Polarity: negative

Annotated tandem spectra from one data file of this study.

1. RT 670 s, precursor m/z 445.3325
222.1626 2 C14H22O2-•
281.2488 1 C18H33O2-
363.2531 1
383.3327 2 C27H43O- (CH2O3 lost)
401.3426 20 C27H45O2- (CO2 lost)
402.3448 2
427.3217 11 C28H43O3- (H2O lost)
445.3326 100 C28H45O4- (precursor)
Result: C28H45O4-; most likely C28H46O4 as [M-H]-. No structure assigned.

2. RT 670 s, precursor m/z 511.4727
255.2334 100 C16H31O2-
Result: Ion formula C32H63O4-; adduct and structure open.

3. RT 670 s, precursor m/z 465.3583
185.1183 1 C10H17O3-
213.1495 1 C12H21O3-
215.1653 1 C12H23O3-
241.1814 1 C14H25O3-
243.1967 1 C14H27O3-
269.2124 3 C16H29O3-
297.2432 2 C18H33O3-
403.3582 2 C27H47O2- (CH2O3 lost)
421.3692 7 C27H49O3- (CO2 lost)
447.3482 14 C28H47O4- (H2O lost)
465.3585 100 C28H49O5- (precursor)
Result: C28H49O5-; most likely C28H50O5 as [M-H]-. No structure assigned.

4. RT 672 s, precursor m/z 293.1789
96.9607 7 HO4S-
221.1545 2 C14H21O2- (H8O2S lost)
232.9245 2
236.1049 2
293.1789 100 C14H29O4S- (precursor)
Result: C14H29O4S-; most likely C14H30O4S as [M-H]-. No structure assigned. Class: Organic sulfuric acids and derivatives.
Possible structures for C14H30O4S [M-H]- (probability): sodium-tetradecyl-sulfate, CCCCC(CC)CCC(CC(C)C)OS(=O)(=O)O (0.37); Myristyl sulfate, CCCCCCCCCCCCCCOS(=O)(=O)O (0.30); 7-methyltridecyl hydrogen sulfate, CCCCCCC(C)CCCCCCOS(=O)(=O)O (0.04); none of these (0.29)

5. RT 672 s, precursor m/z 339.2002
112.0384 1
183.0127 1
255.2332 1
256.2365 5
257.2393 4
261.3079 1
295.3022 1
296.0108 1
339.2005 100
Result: Unknown.

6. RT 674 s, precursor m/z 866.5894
255.2321 3
259.2425 8 C19H31-
281.2487 33 C18H33O2-
301.2180 4
303.2332 100 C20H31O2-
304.2372 4
506.3261 10 C25H49NO7P-
792.5546 22 C45H79NO8P- (C3H6O2 lost)
Result: Level 3: PC 18:1_20:4 | C46H82NO8P | [M+CH3COO]-.

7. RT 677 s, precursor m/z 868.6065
259.2429 6 C19H31-
283.2643 38 C18H35O2-
303.2330 100 C20H31O2-
304.2367 4
508.3406 10 C25H51NO7P-
794.5710 15 C45H81NO8P- (C3H6O2 lost)
Result: [M+CH3COO]- of PC 18:0_20:4, C46H84NO8P (rule-based lipid annotation).

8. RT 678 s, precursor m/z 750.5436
259.2425 9 C19H31-
303.2328 100 C20H31O2-
304.2364 8
446.3047 7 C23H45NO5P-
464.3139 18 C23H47NO6P-
750.5440 4 C43H77NO7P- (precursor)
Result: C43H77NO7P-; most likely C43H78NO7P as [M-H]-. No structure assigned. Class: Glycerophospholipids.

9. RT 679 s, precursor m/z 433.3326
121.0298 7 C7H5O2-
262.1577 4
277.1447 8 C16H21O4-
290.1523 7
389.2715 8
389.3427 100 C26H45O2- (CO2 lost)
415.3221 6 C27H43O3- (H2O lost)
433.3328 32 C27H45O4- (precursor)
Result: C27H45O4-; most likely C27H46O4 as [M-H]-. No structure assigned.

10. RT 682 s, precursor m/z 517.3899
455.3905 1 C31H51O2- (CH2O3 lost)
473.4016 1 C31H53O3- (CO2 lost)
499.3802 9 C32H51O4- (H2O lost)
500.3842 1
517.3905 100 C32H53O5- (precursor)
Result: C32H53O5-; most likely C32H54O5 as [M-H]-. No structure assigned.

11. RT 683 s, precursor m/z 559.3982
129.8950 1
145.8495 1
255.3195 1
296.1526 1
307.3454 1
369.2591 1
447.3846 1 C29H51O3-
485.3616 12
510.2191 1
541.3877 12 C32H54NaO5- (H2O lost)
559.3985 100 C32H56NaO6- (precursor)
Result: C32H56NaO6-; most likely C32H58O6 as [M+Na-2H]-. No structure assigned. Class: Fatty Acyls. This ion alone may not settle the call.

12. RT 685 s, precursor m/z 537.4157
239.1650 1 C14H23O3-
283.2639 1 C18H35O2-
475.4153 2 C31H55O3- (CH2O3 lost)
493.4283 1 C31H57O4- (CO2 lost)
519.4053 12 C32H55O5- (H2O lost)
520.4094 2
537.4162 100 C32H57O6- (precursor)
Result: C32H57O6-; most likely C32H58O6 as [M-H]-. No structure assigned.
Possible structures for C32H58O6 [M-H]- (probability): 13,20-dioxodotriacontanedioic acid, O=C(O)CCCCCCCCCCCC(=O)CCCCCCC(=O)CCCCCCCCCCCC(=O)O (0.15); none of these (0.85)
